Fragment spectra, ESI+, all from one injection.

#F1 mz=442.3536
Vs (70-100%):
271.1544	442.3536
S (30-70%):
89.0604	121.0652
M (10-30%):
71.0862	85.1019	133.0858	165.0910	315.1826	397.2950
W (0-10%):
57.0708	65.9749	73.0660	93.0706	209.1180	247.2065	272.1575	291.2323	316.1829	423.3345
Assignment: The ion is C25H48NO5+. (p = 0.96). Retention time: 1.6 min.
Annotated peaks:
m/z 71.0862 C5H11+
m/z 85.1019 C6H13+
m/z 93.0706 C7H9+
m/z 121.0652 C8H9O+
m/z 165.0910 C10H13O2+
m/z 209.1180 C12H17O3+
m/z 271.1544 C14H23O5+ (loss of C11H25N)
m/z 442.3536 C25H48NO5+ precursor

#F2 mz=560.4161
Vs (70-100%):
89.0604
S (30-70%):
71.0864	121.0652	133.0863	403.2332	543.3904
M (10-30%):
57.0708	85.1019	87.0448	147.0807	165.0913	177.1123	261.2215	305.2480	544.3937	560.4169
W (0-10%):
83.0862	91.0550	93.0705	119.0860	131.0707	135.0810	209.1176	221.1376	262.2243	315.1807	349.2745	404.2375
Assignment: C30H58NO8+; most likely C30H54O8 as [M+NH4]+. No structure assigned. (p = 0.97). Retention time: 1.6 min.
Annotated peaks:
m/z 57.0708 C4H9+
m/z 71.0864 C5H11+
m/z 85.1019 C6H13+
m/z 87.0448 C4H7O2+
m/z 91.0550 C7H7+
m/z 93.0705 C7H9+
m/z 121.0652 C8H9O+
m/z 147.0807 C10H11O+
m/z 165.0913 C10H13O2+
m/z 209.1176 C12H17O3+
m/z 261.2215 C18H29O+
m/z 305.2480 C20H33O2+
m/z 403.2332 C20H35O8+ (loss of C10H23N)
m/z 543.3904 C30H55O8+ (loss of NH3)
m/z 560.4169 C30H58NO8+ precursor

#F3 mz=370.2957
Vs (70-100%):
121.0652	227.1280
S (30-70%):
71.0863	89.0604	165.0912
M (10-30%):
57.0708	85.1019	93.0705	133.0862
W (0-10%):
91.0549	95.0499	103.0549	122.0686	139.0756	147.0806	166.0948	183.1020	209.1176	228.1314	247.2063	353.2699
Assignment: C21H40NO4+; most likely C21H36O4 as [M+NH4]+. No structure assigned. Likely class: Phenol ethers. (p = 0.97). Retention time: 1.6 min.
Annotated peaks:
m/z 57.0708 C4H9+
m/z 71.0863 C5H11+
m/z 85.1019 C6H13+
m/z 93.0705 C7H9+
m/z 121.0652 C8H9O+
m/z 139.0756 C8H11O2+
m/z 165.0912 C10H13O2+
m/z 227.1280 C12H19O4+ (loss of C9H21N)
Ranked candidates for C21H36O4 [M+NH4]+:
CCCCCCC(C)(C)c1ccc(OCCOCCOCCO)cc1 0.29
something else 0.71

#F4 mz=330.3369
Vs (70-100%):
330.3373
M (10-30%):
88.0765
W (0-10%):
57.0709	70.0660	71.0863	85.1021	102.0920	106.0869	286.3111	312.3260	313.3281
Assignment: The ion is C20H44NO2+. (p = 1.00). Retention time: 1.6 min.
Annotated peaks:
m/z 57.0709 C4H9+
m/z 71.0863 C5H11+
m/z 85.1021 C6H13+
m/z 286.3111 C18H40NO+ (loss of C2H4O)
m/z 330.3373 C20H44NO2+ precursor

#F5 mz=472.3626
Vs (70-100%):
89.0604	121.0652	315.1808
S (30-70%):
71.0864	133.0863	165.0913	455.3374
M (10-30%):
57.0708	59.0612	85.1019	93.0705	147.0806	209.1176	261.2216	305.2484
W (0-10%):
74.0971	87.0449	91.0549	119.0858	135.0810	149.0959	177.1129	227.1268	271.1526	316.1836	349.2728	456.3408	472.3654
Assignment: C26H50NO6+; most likely C26H46O6 as [M+NH4]+. No structure assigned. Likely class: Benzene and substituted derivatives. (p = 0.99). Retention time: 1.6 min.
Annotated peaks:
m/z 57.0708 C4H9+
m/z 71.0864 C5H11+
m/z 85.1019 C6H13+
m/z 91.0549 C7H7+
m/z 93.0705 C7H9+
m/z 121.0652 C8H9O+
m/z 147.0806 C10H11O+
m/z 165.0913 C10H13O2+
m/z 209.1176 C12H17O3+
m/z 315.1808 C16H27O6+ (loss of C10H23N)
m/z 455.3374 C26H47O6+ (loss of NH3)
m/z 472.3654 C26H50NO6+ precursor
Ranked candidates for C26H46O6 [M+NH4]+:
CCCCCCCC(C)(C)c1ccc(OCCOCCOCCOCCOCCO)cc1 (in silico) 0.07
CCCCCCCCCCc1ccc(OCCOCCOCCOCCOCCO)cc1 (in silico) 0.06
something else 0.87

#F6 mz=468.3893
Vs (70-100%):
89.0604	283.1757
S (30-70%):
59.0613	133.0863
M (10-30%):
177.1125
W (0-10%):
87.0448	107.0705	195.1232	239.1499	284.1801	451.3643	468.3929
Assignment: C24H54NO7+; most likely C24H50O7 as [M+NH4]+. No structure assigned. Likely class: Organooxygen compounds. (p = 0.98). Retention time: 1.7 min.
Annotated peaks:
m/z 283.1757 C12H27O7+ (loss of C12H27N)
m/z 468.3929 C24H54NO7+ precursor
Ranked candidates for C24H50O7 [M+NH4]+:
Hexaethylene glycol monododecyl ether, CCCCCCCCCCCCOCCOCCOCCOCCOCCOCCO 0.18
CCCCCCCCCCC(C)OCCOCCOCCOCCOCCOCCO (in silico) 0.05
CC(C)CC(C)CC(CC(C)C)OCCOCCOCCOCCOCCOCCO 0.04
something else 0.73

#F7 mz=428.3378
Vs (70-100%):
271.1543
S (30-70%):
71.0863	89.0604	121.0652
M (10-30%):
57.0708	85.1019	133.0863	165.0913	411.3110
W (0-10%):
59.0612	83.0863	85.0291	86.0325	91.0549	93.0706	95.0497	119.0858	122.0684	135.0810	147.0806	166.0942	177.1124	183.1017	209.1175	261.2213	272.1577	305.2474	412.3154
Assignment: C24H46NO5+; most likely C24H42O5 as [M+NH4]+. No structure assigned. (p = 1.00). Retention time: 1.7 min.
Annotated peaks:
m/z 57.0708 C4H9+
m/z 71.0863 C5H11+
m/z 85.0291 C4H5O2+
m/z 85.1019 C6H13+
m/z 93.0706 C7H9+
m/z 121.0652 C8H9O+
m/z 147.0806 C10H11O+
m/z 165.0913 C10H13O2+
m/z 209.1175 C12H17O3+
m/z 271.1543 C14H23O5+ (loss of C10H23N)
m/z 411.3110 C24H43O5+ (loss of NH3)

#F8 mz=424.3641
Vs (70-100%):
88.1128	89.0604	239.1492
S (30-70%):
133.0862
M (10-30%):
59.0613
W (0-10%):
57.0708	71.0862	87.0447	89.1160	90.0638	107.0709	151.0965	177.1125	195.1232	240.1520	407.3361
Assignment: The ion is C22H50NO6+. Likely class: Organooxygen compounds. (p = 0.98). Retention time: 1.7 min.
Annotated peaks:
m/z 151.0965 C6H15O4+
m/z 195.1232 C8H19O5+
m/z 239.1492 C10H23O6+ (loss of C12H27N)

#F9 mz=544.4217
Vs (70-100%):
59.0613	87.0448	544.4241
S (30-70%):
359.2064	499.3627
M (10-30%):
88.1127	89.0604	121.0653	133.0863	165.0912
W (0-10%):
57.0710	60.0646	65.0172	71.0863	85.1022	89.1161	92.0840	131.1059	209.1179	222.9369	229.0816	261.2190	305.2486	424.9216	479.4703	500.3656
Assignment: The ion is C30H58NO7+. (p = 0.94). Retention time: 1.7 min.
Annotated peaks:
m/z 57.0710 C4H9+
m/z 71.0863 C5H11+
m/z 85.1022 C6H13+
m/z 87.0448 C4H7O2+
m/z 121.0653 C8H9O+
m/z 165.0912 C10H13O2+
m/z 544.4241 C30H58NO7+ precursor

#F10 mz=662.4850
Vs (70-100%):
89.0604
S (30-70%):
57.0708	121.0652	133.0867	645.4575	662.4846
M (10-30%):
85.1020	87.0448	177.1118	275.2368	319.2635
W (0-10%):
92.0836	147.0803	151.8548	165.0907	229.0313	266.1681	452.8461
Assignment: C35H68NO10+; most likely C35H64O10 as [M+NH4]+. No structure assigned. Likely class: Phenol ethers. (p = 0.99). Retention time: 1.8 min.
Annotated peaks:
m/z 57.0708 C4H9+
m/z 85.1020 C6H13+
m/z 87.0448 C4H7O2+
m/z 121.0652 C8H9O+
m/z 147.0803 C10H11O+
m/z 662.4846 C35H68NO10+ precursor
Ranked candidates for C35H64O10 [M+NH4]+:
CCCCCCCCCCCc1ccc(OCCOCCOCCOCCOCCOCCOCCOCCOCCO)cc1 (in silico) 0.17
CCCCCCCCCc1ccc(CCOCCOCCOCCOCCOCCOCCOCCOCCOCCO)cc1 0.03
something else 0.80

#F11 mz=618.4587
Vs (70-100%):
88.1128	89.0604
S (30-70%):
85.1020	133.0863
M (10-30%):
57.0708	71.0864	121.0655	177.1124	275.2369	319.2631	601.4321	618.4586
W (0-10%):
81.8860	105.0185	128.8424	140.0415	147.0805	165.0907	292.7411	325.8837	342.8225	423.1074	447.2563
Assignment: The ion is C33H64NO9+. Likely class: Phenol ethers. (p = 1.00). Retention time: 1.8 min.
Annotated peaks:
m/z 57.0708 C4H9+
m/z 71.0864 C5H11+
m/z 85.1020 C6H13+
m/z 121.0655 C8H9O+
m/z 147.0805 C10H11O+
m/z 601.4321 C33H61O9+ (loss of NH3)
m/z 618.4586 C33H64NO9+ precursor

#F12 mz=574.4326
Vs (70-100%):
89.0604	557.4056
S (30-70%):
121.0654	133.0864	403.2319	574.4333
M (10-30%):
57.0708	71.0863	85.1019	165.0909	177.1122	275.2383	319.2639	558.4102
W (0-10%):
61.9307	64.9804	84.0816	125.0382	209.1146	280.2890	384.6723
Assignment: C31H60NO8+; most likely C31H56O8 as [M+NH4]+. No structure assigned. (p = 0.97). Retention time: 1.8 min.
Annotated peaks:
m/z 57.0708 C4H9+
m/z 71.0863 C5H11+
m/z 85.1019 C6H13+
m/z 121.0654 C8H9O+
m/z 165.0909 C10H13O2+
m/z 275.2383 C19H31O+
m/z 557.4056 C31H57O8+ (loss of NH3)
m/z 574.4333 C31H60NO8+ precursor
Ranked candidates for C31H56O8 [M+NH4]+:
CCCCCCCCCCCc1ccc(OCCOCCOCCOCCOCCOCCOCCO)cc1 (in silico) 0.15
something else 0.85

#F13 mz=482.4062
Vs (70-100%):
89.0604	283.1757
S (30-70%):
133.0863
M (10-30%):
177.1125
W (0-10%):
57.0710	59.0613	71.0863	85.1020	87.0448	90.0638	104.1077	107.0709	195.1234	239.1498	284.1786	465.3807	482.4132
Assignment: C25H56NO7+; most likely C25H52O7 as [M+NH4]+. No structure assigned. Likely class: Organooxygen compounds. (p = 0.92). Retention time: 1.9 min.
Annotated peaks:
m/z 283.1757 C12H27O7+ (loss of C13H29N)
Ranked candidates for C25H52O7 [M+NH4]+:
CCCCCCCCCCCCCOCCOCCOCCOCCOCCOCCO 0.28
CCCCCCCCCCCC(C)OCCOCCOCCOCCOCCOCCO (in silico) 0.06
something else 0.66

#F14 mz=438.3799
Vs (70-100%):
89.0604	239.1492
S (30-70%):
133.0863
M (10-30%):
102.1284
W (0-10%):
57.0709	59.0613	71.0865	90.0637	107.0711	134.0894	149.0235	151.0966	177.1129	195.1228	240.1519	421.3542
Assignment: The ion is C23H52NO6+. Likely class: Organooxygen compounds. (p = 0.97). Retention time: 2.0 min.
Annotated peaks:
m/z 239.1492 C10H23O6+ (loss of C13H29N)

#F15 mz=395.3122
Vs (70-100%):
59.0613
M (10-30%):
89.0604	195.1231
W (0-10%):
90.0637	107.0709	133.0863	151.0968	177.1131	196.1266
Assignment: The ion is C19H43N2O6+. This ion alone may not settle the call. (p = 0.96). Retention time: 2.1 min.
Annotated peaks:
m/z 59.0613 C2H7N2+
m/z 89.0604 C4H9O2+
m/z 133.0863 C6H13O3+
m/z 195.1231 C8H19O5+

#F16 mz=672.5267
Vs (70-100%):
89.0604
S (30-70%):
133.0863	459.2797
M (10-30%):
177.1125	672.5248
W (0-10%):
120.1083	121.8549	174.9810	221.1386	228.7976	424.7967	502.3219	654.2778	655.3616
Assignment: C34H74NO11+; most likely C34H70O11 as [M+NH4]+. No structure assigned. Likely class: Organooxygen compounds. (p = 0.91). Retention time: 2.1 min.
Annotated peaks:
m/z 89.0604 C4H9O2+
m/z 133.0863 C6H13O3+
m/z 177.1125 C8H17O4+
m/z 672.5248 C34H74NO11+ precursor
Ranked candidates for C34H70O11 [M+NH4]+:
CCCCCCCCCCCCCCOCCOCCOCCOCCOCCOCCOCCOCCOCCOCCO 0.28
CCCCCCCCCCCCC(C)OCCOCCOCCOCCOCCOCCOCCOCCOCCOCCO (in silico) 0.05
something else 0.67

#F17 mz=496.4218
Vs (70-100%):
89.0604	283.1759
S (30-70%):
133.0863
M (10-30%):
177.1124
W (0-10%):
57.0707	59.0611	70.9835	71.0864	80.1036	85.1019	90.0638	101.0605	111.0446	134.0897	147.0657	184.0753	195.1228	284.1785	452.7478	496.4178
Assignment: C26H58NO7+; most likely C26H54O7 as [M+NH4]+. No structure assigned. Likely class: Organooxygen compounds. (p = 0.91). Retention time: 2.3 min.
Annotated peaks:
m/z 85.1019 C6H13+
m/z 283.1759 C12H27O7+
m/z 496.4178 C26H58NO7+ precursor
Ranked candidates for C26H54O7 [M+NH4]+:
3,6,9,12,15,18-Hexaoxadotriacontan-1-ol, CCCCCCCCCCCCCCOCCOCCOCCOCCOCCOCCO 0.30
CCCCCCCCCCCCC(C)OCCOCCOCCOCCOCCOCCO (in silico) 0.07
something else 0.63

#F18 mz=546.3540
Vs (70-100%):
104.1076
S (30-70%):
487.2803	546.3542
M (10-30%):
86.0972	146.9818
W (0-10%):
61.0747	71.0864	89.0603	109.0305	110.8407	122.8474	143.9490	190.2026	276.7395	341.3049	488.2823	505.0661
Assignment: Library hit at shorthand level: LPC 18:0 | C26H54NO7P | [M+Na]+. Class: lysophosphatidylcholine. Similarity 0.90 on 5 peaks. Retention time: 2.4 min.
Annotated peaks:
m/z 86.0972 C5H12N+
m/z 104.1076 C5H14NO+
m/z 146.9818 C2H5NaO4P+
m/z 487.2803 C23H45NaO7P+ (loss of C3H9N)
m/z 546.3542 C26H54NNaO7P+ precursor

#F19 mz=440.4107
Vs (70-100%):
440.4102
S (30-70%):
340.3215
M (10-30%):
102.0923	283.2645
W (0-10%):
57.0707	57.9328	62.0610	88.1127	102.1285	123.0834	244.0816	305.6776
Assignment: C27H54NO3+; most likely C27H53NO3 as [M+H]+. No structure assigned. (p = 0.93). Retention time: 3.0 min.
Annotated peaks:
m/z 57.0707 C4H9+
m/z 62.0610 C2H8NO+
m/z 88.1127 C5H14N+
m/z 102.0923 C5H12NO+
m/z 102.1285 C6H16N+
m/z 283.2645 C18H35O2+ (loss of C9H19NO)
m/z 340.3215 C21H42NO2+ (loss of C6H12O)
m/z 440.4102 C27H54NO3+ precursor
Ranked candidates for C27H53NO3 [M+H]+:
CCCCCCCCCCCCCCCC(=O)OCCN1C(C)(C)CC(O)CC1(C)C (in silico) 0.20
something else 0.80

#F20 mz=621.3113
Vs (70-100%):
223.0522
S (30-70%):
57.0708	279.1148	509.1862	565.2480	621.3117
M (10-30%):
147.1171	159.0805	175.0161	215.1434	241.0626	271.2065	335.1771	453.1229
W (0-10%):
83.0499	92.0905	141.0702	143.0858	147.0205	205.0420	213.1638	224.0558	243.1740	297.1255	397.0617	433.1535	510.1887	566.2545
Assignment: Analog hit: Bis (2,4-di-tert-butylphenyl) pentaerythritol diphosphite | CC(C)(C)c1ccc(OP2OCC3(CO2)COP(Oc2ccc(C(C)(C)C)cc2C(C)(C)C)OC3)c(C(C)(C)C)c1 | [M+H]+ | delta +15.9949 | +O. 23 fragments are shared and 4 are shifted. So [M+H]+ of C33H50O7P2. The scaffold is a hypothesis. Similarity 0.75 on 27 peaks. Retention time: 3.9 min.
Annotated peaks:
m/z 57.0708 C4H9+
m/z 83.0499 C5H7O+
m/z 141.0702 C11H9+
m/z 143.0858 C11H11+
m/z 147.0205 C5H8O3P+
m/z 147.1171 C11H15+
m/z 159.0805 C11H11O+
m/z 175.0161 C6H8O4P+
m/z 213.1638 C16H21+
m/z 215.1434 C15H19O+
m/z 223.0522 C11H12O3P+
m/z 241.0626 C11H14O4P+
m/z 271.2065 C19H27O+
m/z 279.1148 C15H20O3P+
m/z 297.1255 C15H22O4P+
m/z 335.1771 C12H33O6P2+
m/z 509.1862 C25H35O7P2+ (loss of C8H16)
m/z 621.3117 C33H51O7P2+ precursor

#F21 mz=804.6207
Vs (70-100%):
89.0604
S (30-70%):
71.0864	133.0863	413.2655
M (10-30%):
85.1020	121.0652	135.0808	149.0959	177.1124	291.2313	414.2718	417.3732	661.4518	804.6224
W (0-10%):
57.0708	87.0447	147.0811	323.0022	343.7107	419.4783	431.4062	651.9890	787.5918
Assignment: C44H86NO11+; most likely C44H82O11 as [M+NH4]+. No structure assigned. Likely class: Phenol ethers. (p = 0.93). Retention time: 4.1 min.
Annotated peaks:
m/z 57.0708 C4H9+
m/z 71.0864 C5H11+
m/z 85.1020 C6H13+
m/z 87.0447 C4H7O2+
m/z 121.0652 C8H9O+
m/z 135.0808 C9H11O+
m/z 147.0811 C10H11O+
m/z 149.0959 C10H13O+
m/z 804.6224 C44H86NO11+ precursor
Ranked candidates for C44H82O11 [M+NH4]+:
CCCCCCCCCCCCCCCCCCc1ccc(OCCOCCOCCOCCOCCOCCOCCOCCOCCOCCO)cc1 0.44
something else 0.56

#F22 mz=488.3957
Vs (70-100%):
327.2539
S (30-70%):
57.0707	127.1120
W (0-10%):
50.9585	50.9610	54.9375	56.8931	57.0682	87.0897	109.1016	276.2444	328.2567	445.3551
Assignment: Ion formula probably C27H54NO6+. Retention time: 5.5 min.
Annotated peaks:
m/z 57.0707 C4H9+
m/z 109.1016 C8H13+
m/z 127.1120 C8H15O+
m/z 327.2539 C19H35O4+ (loss of C8H19NO2)
m/z 445.3551 C25H49O6+ (loss of C2H5N)

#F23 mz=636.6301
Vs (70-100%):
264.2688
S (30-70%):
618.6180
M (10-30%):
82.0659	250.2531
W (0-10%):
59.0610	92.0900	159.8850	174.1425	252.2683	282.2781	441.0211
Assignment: C41H82NO3+; most likely C41H81NO3 as [M+H]+. No structure assigned. Likely class: Sphingolipids. (p = 0.97). Retention time: 11.8 min.
Annotated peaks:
m/z 82.0659 C5H8N+
m/z 250.2531 C17H32N+
m/z 264.2688 C18H34N+

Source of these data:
Sample origin: Homo sapiens
Material: plasma
Method: positive mode (ESI+)
Extract: chloroform/methanol (2:1)
Project: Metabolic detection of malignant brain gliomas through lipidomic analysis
